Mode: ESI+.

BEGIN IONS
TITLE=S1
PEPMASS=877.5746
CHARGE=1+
211.1426 7
229.1546 12 C11H21N2O3+
324.2273 9
326.2050 6
439.2909 100
440.2941 35
441.2998 5
530.2900 5
END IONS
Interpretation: The ion is C44H77N8O10+. Estimated probability 0.92. Eluted at 3.7 min.

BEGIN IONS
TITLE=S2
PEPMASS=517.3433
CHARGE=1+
251.0464 53 C12H12O4P+
252.0469 11
291.1678 7
307.1100 75 C16H20O4P+
308.1107 20
363.1697 100 C20H28O4P+ (C11H22 lost)
364.1749 40
419.2305 15 C24H36O4P+ (C7H14 lost)
420.2344 8
461.3468 11
515.3591 25
515.4318 7
515.4805 7
517.3377 10
END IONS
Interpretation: C31H50O4P+; most likely C31H49O4P as [M+H]+. No structure assigned. Estimated probability 0.90. Eluted at 10.4 min.
Possible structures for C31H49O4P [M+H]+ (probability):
CC(C)OP(=O)(Oc1ccc(C(C)(C)C)cc1C(C)(C)C)Oc1ccc(C(C)(C)C)cc1C(C)(C)C (in silico) (14%)
CCCOP(=O)(Oc1ccc(C(C)(C)C)cc1C(C)(C)C)Oc1ccc(C(C)(C)C)cc1C(C)(C)C (in silico) (6%)
not listed (80%)

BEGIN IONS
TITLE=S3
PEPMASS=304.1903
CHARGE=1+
132.0473 13
135.1141 9
146.0593 24 C9H8NO+ (C9H18O2 lost)
147.0678 12
174.0560 14 C10H8NO2+ (C8H18O lost)
175.0624 100
188.0694 16 C11H10NO2+ (C7H16O lost)
202.0497 7
202.0858 14 C12H12NO2+ (C6H14O lost)
203.0966 9
212.9939 8
244.1380 10
257.2217 8
304.1913 17 C18H26NO3+ precursor
END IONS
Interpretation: The ion is C18H26NO3+. Estimated probability 0.94. Eluted at 6.7 min.

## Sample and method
Source: Pseudomonas aeruginosa
Acquired on: maXis
This injection: medium: Todd Hewitt agar
Title: ref Bacteria Proteobacteria Gammaproteobacteria Pseudomonadales Pseudomonadaceae Pseudomonas aeruginosa VVP03
Repository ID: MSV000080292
